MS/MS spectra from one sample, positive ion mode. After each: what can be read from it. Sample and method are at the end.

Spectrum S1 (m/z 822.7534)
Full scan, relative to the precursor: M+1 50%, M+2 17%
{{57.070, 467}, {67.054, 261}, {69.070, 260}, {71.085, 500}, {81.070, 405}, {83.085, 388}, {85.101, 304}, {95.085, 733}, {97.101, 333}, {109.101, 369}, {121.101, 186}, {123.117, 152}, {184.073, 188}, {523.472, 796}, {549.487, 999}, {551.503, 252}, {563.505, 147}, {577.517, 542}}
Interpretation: [M+NH4]+ of TG 48:1, C51H96O6 (rule-based lipid annotation). Eluted at 677 s.
Annotated peaks: m/z 577.517 C37H69O4+; m/z 563.505 C36H67O4+; m/z 551.503 C35H67O4+; m/z 549.487 C35H65O4+; m/z 523.472 C33H63O4+; m/z 123.117 C9H15+; m/z 121.101 C9H13+; m/z 109.101 C8H13+; m/z 97.101 C7H13+; m/z 95.085 C7H11+; m/z 85.101 C6H13+; m/z 83.085 C6H11+; m/z 81.070 C6H9+; m/z 71.085 C5H11+; m/z 69.070 C5H9+; m/z 67.054 C5H7+; m/z 57.070 C4H9+

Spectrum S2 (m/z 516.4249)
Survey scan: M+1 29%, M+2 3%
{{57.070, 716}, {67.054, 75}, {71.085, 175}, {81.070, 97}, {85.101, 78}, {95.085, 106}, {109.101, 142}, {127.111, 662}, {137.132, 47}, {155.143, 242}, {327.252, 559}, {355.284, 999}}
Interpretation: Ion C29H58NO6+, likely [M+NH4]+ of C29H54O6; structure open. Class: Glycerolipids. Eluted at 679 s.
Annotated peaks: m/z 355.284 C21H39O4+; m/z 327.252 C19H35O4+; m/z 155.143 C10H19O+; m/z 137.132 C10H17+; m/z 127.111 C8H15O+; m/z 109.101 C8H13+; m/z 95.085 C7H11+; m/z 85.101 C6H13+; m/z 81.070 C6H9+; m/z 71.085 C5H11+; m/z 67.054 C5H7+; m/z 57.070 C4H9+

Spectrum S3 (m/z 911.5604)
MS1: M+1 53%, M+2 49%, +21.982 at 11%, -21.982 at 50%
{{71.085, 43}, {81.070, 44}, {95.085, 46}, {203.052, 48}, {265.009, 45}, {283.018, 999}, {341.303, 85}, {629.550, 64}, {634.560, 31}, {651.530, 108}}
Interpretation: Lipid PI 38:3 (C47H85O13P, [M+Na]+); chains and positions are not fixed. Eluted at 680 s.
Annotated peaks: m/z 629.550 C41H73O4+; m/z 341.303 C21H41O3+; m/z 283.018 C6H13NaO9P+; m/z 265.009 C6H11NaO8P+; m/z 203.052 C6H12NaO6+; m/z 95.085 C7H11+; m/z 81.070 C6H9+; m/z 71.085 C5H11+

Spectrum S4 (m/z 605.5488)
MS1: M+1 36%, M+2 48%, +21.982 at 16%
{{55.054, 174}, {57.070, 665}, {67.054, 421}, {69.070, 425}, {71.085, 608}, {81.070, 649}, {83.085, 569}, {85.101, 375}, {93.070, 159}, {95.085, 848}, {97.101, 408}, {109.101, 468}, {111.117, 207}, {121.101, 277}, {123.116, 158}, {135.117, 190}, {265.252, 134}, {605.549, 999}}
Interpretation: Ion C39H73O4+, likely [M+H-H2O]+ of C39H74O5; structure open. Eluted at 682 s.
Annotated peaks: m/z 605.549 precursor; m/z 265.252 C18H33O+; m/z 135.117 C10H15+; m/z 123.116 C9H15+; m/z 121.101 C9H13+; m/z 111.117 C8H15+; m/z 109.101 C8H13+; m/z 97.101 C7H13+; m/z 95.085 C7H11+; m/z 93.070 C7H9+; m/z 85.101 C6H13+; m/z 83.085 C6H11+; m/z 81.070 C6H9+; m/z 71.085 C5H11+; m/z 69.070 C5H9+; m/z 67.054 C5H7+; m/z 57.070 C4H9+; m/z 55.054 C4H7+

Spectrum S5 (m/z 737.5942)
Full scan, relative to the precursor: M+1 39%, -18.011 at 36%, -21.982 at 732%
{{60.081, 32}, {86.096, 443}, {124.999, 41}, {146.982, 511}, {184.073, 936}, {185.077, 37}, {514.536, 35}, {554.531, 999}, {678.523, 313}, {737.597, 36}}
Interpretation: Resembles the [M+Na]+ spectrum of SM 36:2;O2 (m/z 751.5724); the precursor differs by +H2 -O. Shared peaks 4, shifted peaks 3. So [M+Na]+ of C41H83N2O5P. Reads as a carbonyl reduced to CH2. The link is tentative. Eluted at 683 s.
Annotated peaks: m/z 737.597 precursor; m/z 554.531 C38H68NO+; m/z 146.982 C2H5NaO4P+; m/z 86.096 C5H12N+

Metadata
Source: Homo sapiens
Acquired on: Thermo Q Exactive Orbitrap
Preparation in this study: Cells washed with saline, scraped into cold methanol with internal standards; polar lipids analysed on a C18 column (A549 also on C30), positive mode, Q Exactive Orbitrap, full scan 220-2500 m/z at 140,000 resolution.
Genotype: wild type
Method: reversed phase C18, positive mode
Strain: A549
Time: 24 hours
Material: lung cancer cells
Study: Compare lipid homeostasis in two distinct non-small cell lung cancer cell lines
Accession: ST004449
